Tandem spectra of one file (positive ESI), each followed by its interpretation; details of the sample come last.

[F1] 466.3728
455.9965[60]; 283.1725[84]; 195.1211[61]; 177.1104[94]; 133.0856[709]; 111.1164[240] <C8H15+>; 107.0691[82] <C4H11O3+>; 97.1008[150] <C7H13+>; 89.0593[999]; 83.0850[132] <C6H11+>; 69.0692[100] <C5H9+>
What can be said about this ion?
Ion C24H52NO7+, likely [M+NH4]+ of C24H48O7; structure open. Class: Organooxygen compounds. Observed at 18.5 min.
Structure candidates for C24H48O7 [M+NH4]+, most likely first: CCCCCCCCCCC=COCCOCCOCCOCCOCCOCCO (in silico) 8%; OCCOCCOCCOCCOCCOCCOC1CCCCCCCCCCC1 (in silico) 5%; not listed 87%

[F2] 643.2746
643.2723[356] <C35H39N4O8+ (precursor)>; 612.9547[49]; 599.2845[999] <C34H39N4O6+ loss of CO2>; 597.2702[401] <C34H37N4O6+ loss of CH2O2>; 583.2548[320]; 577.9308[46]; 570.2457[983]; 569.2449[192]; 565.2416[85] <C33H33N4O5+ loss of C2H6O3>; 555.2231[59] <C31H31N4O6+ loss of C4H8O2>; 539.2629[138]; 531.0378[47]; 526.2543[375]; 525.2438[116]; 511.2335[110] <C30H31N4O4+>; 497.2199[111] <C34H29N2O2+>; 483.2009[631]; 468.0958[48]; 467.0563[53]; 463.5297[51]; 439.2109[292]; 426.8522[59]; 404.1941[60]; 272.1339[48] <C9H22NO8+>; 271.1435[146] <C16H19N2O2+>; 267.1801[47]; 222.9788[50]; 216.8560[51]; 188.8815[45]; 149.0954[60] <C10H13O+>; 141.9331[52]; 104.8810[56]; 95.0848[60] <C7H11+>; 74.9359[49]; 70.1028[55]; 64.9560[49]
Which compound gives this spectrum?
Ion C35H39N4O8+, likely [M+H]+ of C35H38N4O8; structure open. Class: Tetrapyrroles and derivatives. Observed at 18.3 min.

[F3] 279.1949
279.1956[708] <C17H27O3+ (precursor)>; 261.1842[180] <C17H25O2+ loss of H2O>; 247.1687[882] <C16H23O2+ loss of CH4O>; 229.1582[321] <C16H21O+ loss of CH6O2>; 219.1738[999] <C15H23O+ loss of C2H4O2>; 211.1472[90] <C16H19+ loss of CH8O3>; 205.1582[725] <C14H21O+ loss of C3H6O2>; 205.1220[173] <C13H17O2+ loss of C4H10O>; 201.1634[381] <C15H21+ loss of C2H6O3>; 193.1219[273] <C12H17O2+ loss of C5H10O>; 191.1787[141] <C14H23+ loss of C3H4O3>; 191.1062[387] <C12H15O2+ loss of C5H12O>; 187.1476[298] <C14H19+ loss of C3H8O3>; 187.1110[103]; 179.1059[117] <C11H15O2+>; 177.1634[165] <C13H21+>; 177.1271[154] <C12H17O+>; 175.1111[117] <C12H15O+>; 173.0957[118]; 165.1270[112] <C11H17O+>; 163.1114[924] <C11H15O+>; 161.0958[97] <C11H13O+>; 159.1165[305] <C12H15+>; 149.0956[252] <C10H13O+>; 147.1164[138] <C11H15+>; 145.1009[417] <C11H13+>; 135.1165[279] <C10H15+>; 135.0800[180] <C9H11O+>; 133.1009[106] <C10H13+>; 131.0852[95] <C10H11+>; 123.0800[98] <C8H11O+>; 121.1009[170] <C9H13+>; 121.0644[172] <C8H9O+>; 119.0851[99] <C9H11+>; 107.0851[167] <C8H11+>; 95.0852[132] <C7H11+>
Which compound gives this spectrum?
Composition C17H27O3+; not identified further. Observed at 18.0 min.

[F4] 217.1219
217.1219[999] <C14H17O2+ (precursor)>; 202.0983[674] <C13H14O2+•>; 199.1475[40]; 199.1114[62] <C14H15O+ loss of H2O>; 189.1269[178] <C13H17O+ loss of CO>; 189.0904[17]; 175.1114[41] <C12H15O+ loss of C2H2O>; 175.0751[21]; 174.1033[15]; 173.1322[49] <C13H17+ loss of CO2>; 173.0954[16]; 171.1164[370] <C13H15+ loss of CH2O2>; 161.1324[17]; 161.0955[39] <C11H13O+ loss of C3H4O>; 159.1164[25]; 159.0800[19]; 158.1086[52]; 157.1010[86] <C12H13+ loss of C2H4O2>; 156.0928[69] <C12H12+•>; 147.1165[24]; 147.0799[37] <C10H11O+ loss of C4H6O>; 145.1013[31] <C11H13+ loss of C3H4O2>; 143.0851[48] <C11H11+ loss of C3H6O2>; 133.1009[27] <C10H13+ loss of C4H4O2>; 133.0642[16]; 131.0851[35] <C10H11+ loss of C4H6O2>; 129.0698[19]; 119.0852[76] <C9H11+ loss of C5H6O2>; 109.0644[27] <C7H9O+>; 107.0852[23]; 105.0696[19]
Which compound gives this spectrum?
Composition C14H17O2+; not identified further. Observed at 17.6 min.

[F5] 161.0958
161.0957[999] <C11H13O+ (precursor)>; 146.0724[52] <C10H10O+•>; 145.0646[6]; 143.0852[9] <C11H11+ loss of H2O>; 133.1009[159] <C10H13+ loss of CO>; 133.0646[20] <C9H9O+ loss of C2H4>; 131.0853[18] <C10H11+ loss of CH2O>; 128.0617[11]; 121.0645[18] <C8H9O+ loss of C3H4>; 119.0852[7] <C9H11+ loss of C2H2O>; 118.0775[7]; 117.0696[7] <C9H9+ loss of C2H4O>; 105.0695[103] <C8H9+ loss of C3H4O>; 93.0695[10] <C7H9+ loss of C4H4O>; 91.0539[18] <C7H7+ loss of C4H6O>
What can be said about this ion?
Composition C11H13O+; not identified further. Observed at 18.7 min.

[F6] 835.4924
835.4994[80] <C43H68N6NaO9+ (precursor)>; 722.4058[254]; 704.3998[261]; 678.4094[45]; 676.3975[74]; 648.4021[40]; 611.3411[98]; 593.3302[51]; 592.3536[36]; 566.3364[49]; 565.3347[211]; 551.3159[36]; 511.2875[233]; 491.2587[45]; 464.2708[57]; 453.2794[57]; 446.2572[70]; 419.2715[82]; 418.2668[999] <C21H37N3NaO4+>; 412.2177[46] <C18H30N5O6+>; 398.2039[240] <C20H29N3NaO4+>; 380.1931[235] <C20H27N3NaO3+>; 363.2111[43]; 354.2141[53] <C19H29N3NaO2+>; 352.1970[73] <C16H26N5O4+>; 347.1949[134]; 346.2077[66] <C14H28N5O5+>; 319.1988[39]; 253.1288[39]; 198.0508[32]; 157.9763[29]
Annotation?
Ion C43H68N6NaO9+, likely [M+Na]+ of C43H68N6O9; structure open. Class: Peptidomimetics. Observed at 18.0 min.

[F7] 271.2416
271.2417[999] <C20H31+ (precursor)>; 256.0873[15]; 253.1591[12]; 243.2103[18] <C18H27+ loss of C2H4>; 229.1948[51] <C17H25+ loss of C3H6>; 228.1872[13]; 215.1792[146] <C16H23+ loss of C4H8>; 203.1793[36] <C15H23+ loss of C5H8>; 201.1636[122] <C15H21+ loss of C5H10>; 189.1634[54] <C14H21+ loss of C6H10>; 187.1480[115] <C14H19+ loss of C6H12>; 177.1635[47] <C13H21+ loss of C7H10>; 175.1481[67] <C13H19+ loss of C7H12>; 173.1323[84] <C13H17+ loss of C7H14>; 163.1479[65] <C12H19+>; 161.1323[79] <C12H17+>; 159.1166[69] <C12H15+>; 149.1322[65] <C11H17+>; 147.1167[97] <C11H15+>; 145.1009[48] <C11H13+>; 137.1324[32] <C10H17+>; 135.1166[74] <C10H15+>; 133.1010[49] <C10H13+>; 131.0853[13] <C10H11+>; 123.1166[64] <C9H15+>; 121.1010[74] <C9H13+>; 119.0853[71] <C9H11+>; 109.1009[90] <C8H13+>; 107.0852[61] <C8H11+>; 105.0695[31] <C8H9+>; 97.1010[13] <C7H13+>; 95.0852[81] <C7H11+>; 93.0695[26] <C7H9+>; 83.0852[14] <C6H11+>; 81.0696[66] <C6H9+>; 69.0696[17] <C5H9+>
Best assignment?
Composition C20H31+; not identified further. Observed at 17.7 min.

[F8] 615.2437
597.2351[24]; 573.2599[91]; 572.2573[519]; 571.2542[999] <C32H35N4O6+ loss of CO2>; 569.2378[27]; 555.2481[23]; 554.2471[131]; 553.2436[263] <C32H33N4O5+ loss of CH2O3>; 542.2144[38]; 529.2707[30]; 528.2676[148]; 527.2642[335] <C31H35N4O4+ loss of C2O4>; 526.2547[29]; 525.2497[24]; 523.2260[27]; 522.2209[197]; 521.2175[426] <C31H29N4O4+ loss of C2H6O4>; 509.2555[32]; 498.2241[24]; 496.2419[85]; 495.2384[170] <C30H31N4O3+>; 485.2132[24]; 484.2740[30]; 484.2053[62] <C25H30N3O7+>; 483.2717[47]; 470.1901[35]; 469.1861[58] <C27H25N4O4+>; 455.1707[37]; 440.2171[39]; 439.2120[61] <C27H27N4O2+>; 425.1949[25]; 271.1434[55] <C16H19N2O2+>; 257.1284[22]
Which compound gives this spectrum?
Ion C33H35N4O8+, likely [M+H]+ of C33H34N4O8; structure open. Class: Tetrapyrroles and derivatives. Observed at 17.7 min.

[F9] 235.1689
235.1687[999] <C15H23O2+ (precursor)>; 219.1380[5]; 217.1588[8]; 207.1160[6]; 179.1063[212] <C11H15O2+ loss of C4H8>; 149.1324[7]; 123.1164[14] <C9H15+>; 57.0696[17] <C4H9+>
Annotation?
Composition C15H23O2+; not identified further. Observed at 18.6 min.

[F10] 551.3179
551.3201[999] <C28H48NaO9+ (precursor)>; 533.3082[114] <C28H46NaO8+ loss of H2O>; 519.2910[178] <C27H44NaO8+ loss of CH4O>; 505.2220[34]; 461.2867[438] <C25H42NaO6+ loss of C3H6O3>; 447.2354[38]; 443.2754[50] <C25H40NaO5+>; 429.2609[72] <C24H38NaO5+>; 425.2138[455] <C20H34NaO8+>; 407.2026[109] <C20H32NaO7+>; 357.2049[21]; 335.2183[39] <C18H32NaO4+>; 335.1827[287] <C17H28NaO5+>; 321.2030[684] <C17H30NaO4+>; 317.1735[39]; 303.1920[100] <C17H28NaO3+>; 281.1000[28]; 277.1781[39]; 259.1706[19]; 253.1039[70] <C11H18NaO5+>; 217.1207[22]; 195.0984[62] <C9H16NaO3+>; 161.0957[24]; 119.0853[23]
Which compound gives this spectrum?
Ion C28H48NaO9+, likely [M+Na]+ of C28H48O9; structure open. Observed at 18.2 min.

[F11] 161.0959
161.0958[999] <C11H13O+ (precursor)>; 146.0724[59] <C10H10O+•>; 143.0854[8] <C11H11+ loss of H2O>; 133.1009[159] <C10H13+ loss of CO>; 133.0647[19]; 131.0853[19] <C10H11+ loss of CH2O>; 128.0619[9]; 121.0646[18] <C8H9O+ loss of C3H4>; 118.0775[7]; 117.0696[7] <C9H9+ loss of C2H4O>; 115.0538[5] <C9H7+ loss of C2H6O>; 105.0695[109] <C8H9+ loss of C3H4O>; 93.0695[11] <C7H9+ loss of C4H4O>; 91.0539[21] <C7H7+ loss of C4H6O>
Which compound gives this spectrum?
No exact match. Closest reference: 4-Phenyl-3-buten-2-one, CC(=O)C=Cc1ccccc1 ([M+H]+ 147.0804), shifted by +14.0157 (+CH2). So [M+H]+ of C11H12O. Most simply one more CH2 (methylated form or homolog), position undetermined. The scaffold is a hypothesis. Observed at 18.6 min.

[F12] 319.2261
319.2276[999] <C20H31O3+ (precursor)>; 301.2162[129] <C20H29O2+ loss of H2O>; 273.2210[316] <C19H29O+ loss of CH2O2>; 255.2104[400] <C19H27+ loss of CH2O2 + H2O>; 245.2258[54] <C18H29+ loss of C2H2O3>; 245.1537[20] <C16H21O2+ loss of C4H10O>; 231.2103[60] <C17H27+ loss of C3H4O3>; 229.1947[36] <C17H25+ loss of C3H6O3>; 217.1584[90] <C15H21O+>; 217.1219[20] <C14H17O2+>; 213.1631[17] <C16H21+>; 209.1169[19] <C12H17O3+>; 203.1428[40] <C14H19O+>; 199.1481[42] <C15H19+>; 195.1016[46] <C11H15O3+>; 193.1223[25] <C12H17O2+>; 191.1428[159] <C13H19O+>; 173.1321[22] <C13H17+>; 165.1272[173] <C11H17O+>; 163.1481[33] <C12H19+>; 163.1115[28] <C11H15O+>; 161.1320[17] <C12H17+>; 153.1271[19] <C10H17O+>; 151.1115[38] <C10H15O+>; 149.1324[20] <C11H17+>; 149.0959[118] <C10H13O+>; 147.1166[83] <C11H15+>; 139.0752[45] <C8H11O2+>; 137.1320[22] <C10H17+>; 133.1012[22] <C10H13+>; 123.1165[20] <C9H15+>; 121.1009[18] <C9H13+>; 109.0993[74]; 107.0838[18]; 95.0838[23]; 81.0682[18]
Annotation?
Ion C20H31O3+, likely [M+H]+ of C20H30O3; structure open. Class: Prenol lipids. Observed at 18.6 min.

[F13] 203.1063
203.1064[999] <C13H15O2+ (precursor)>; 175.1116[163] <C12H15O+ loss of CO>; 162.0992[37]; 161.0960[927] <C11H13O+ loss of C2H2O>
Annotation?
Composition C13H15O2+; not identified further. Observed at 18.6 min.

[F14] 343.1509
343.1488[999] <C18H24NaO5+ (precursor)>; 328.1067[10]; 297.2176[8]; 283.1653[15]; 283.1314[23] <C18H19O3+ loss of H5NaO2>; 235.0577[34] <C10H12NaO5+>; 202.0937[10]; 195.1168[8] <C15H15+>; 183.1160[11] <C14H15+>; 157.0999[10] <C12H13+>; 145.0994[10]; 133.1004[11] <C10H13+>; 115.0744[10] <C6H11O2+>; 107.0848[11] <C8H11+>; 88.8700[8]
Annotation?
Composition C18H24NaO5+; not identified further. Observed at 18.7 min.
Structure candidates for C18H24O5 [M+Na]+, most likely first: C=CC(=C)C(CCC(C)Cc1cc(C(=O)OC)co1)OC(C)=O 8%; CC(=O)OC1C2C(CC(C)C3CCC(=O)C31C)OC(=O)C21CC1 7%; not listed 85%

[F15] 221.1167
221.1170[700] <C13H17O3+ (precursor)>; 203.1066[63] <C13H15O2+ loss of H2O>; 193.1222[62] <C12H17O2+ loss of CO>; 180.1099[33]; 179.1066[999] <C11H15O2+ loss of C2H2O>; 175.1118[39]; 166.0578[24]; 165.0546[853] <C9H9O3+ loss of C4H8>; 161.0962[56] <C11H13O+ loss of C2H4O2>; 137.0597[86] <C8H9O2+ loss of C5H8O>; 57.0697[34]
Annotation?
Composition C13H17O3+; not identified further. Observed at 18.6 min.

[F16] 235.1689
235.1691[999] <C15H23O2+ (precursor)>; 180.1100[18]; 179.1066[231] <C11H15O2+ (piece *c1cc(C=O)cc(C(C)(C)C)c1O)>; 123.0439[6]; 57.0697[23] <C4H9+ (piece *C(C)(C)C)>
What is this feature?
3,5-Ditert-butyl-4-hydroxybenzaldehyde, CC(C)(C)c1cc(C=O)cc(C(C)(C)C)c1O; C15H22O2, [M+H]+. No standard was run. Observed at 18.5 min.
Structure candidates for C15H22O2 [M+H]+, most likely first: 3,5-Ditert-butyl-4-hydroxybenzaldehyde, CC(C)(C)c1cc(C=O)cc(C(C)(C)C)c1O 91%; 3,5-Di-tert-butylsalicylaldehyde, CC(C)(C)c1cc(C=O)c(O)c(C(C)(C)C)c1 5%; not listed 4%

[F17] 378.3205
145.1219[36]; 73.0645[999] <C4H9O+>; 55.0540[87] <C4H7+>
Which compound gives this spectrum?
Composition C20H44NO5+; not identified further. Observed at 17.9 min.
Structure candidates, most likely first: 1,6,11,16,21-pentaoxacyclopentacosane, C1CCOCCCCOCCCCOCCCCOCCCCOC1 as [M+NH4]+ 49%; 4-[4-[4-[4-(4-aminobutoxy)butoxy]butoxy]butoxy]butan-1-ol, NCCCCOCCCCOCCCCOCCCCOCCCCO as [M+H]+ 6%; not listed 45%

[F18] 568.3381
478.0814[46]; 425.7905[43]; 423.3065[45]; 354.1462[41] <C17H25NO5P+>; 327.0024[43]; 243.1008[44] <C15H15O3+>; 184.0730[999] <C5H15NO4P+>; 170.0026[41]; 147.8773[42]; 146.9691[43]; 143.0382[40]; 131.1224[39]; 124.9995[156] <C2H6O4P+>; 104.1066[663] <C5H14NO+>; 89.0006[47]; 86.0962[223] <C5H12N+>; 81.0699[46] <C6H9+>; 65.9138[37]
What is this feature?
LPC 22:6, C30H50NO7P, [M+H]+; lysophosphatidylcholine by its class-specific fragments. The chain is known only by its carbons and double bonds. Observed at 17.9 min.

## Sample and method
Source given for the study: environmental samples
Instrument: Q Exactive
Preparation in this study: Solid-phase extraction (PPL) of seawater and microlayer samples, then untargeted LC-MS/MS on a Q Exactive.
Material: dissolved organic matter
Extract: solid-phase extraction (PPL)
Setting: seaspray mesocosm
Study: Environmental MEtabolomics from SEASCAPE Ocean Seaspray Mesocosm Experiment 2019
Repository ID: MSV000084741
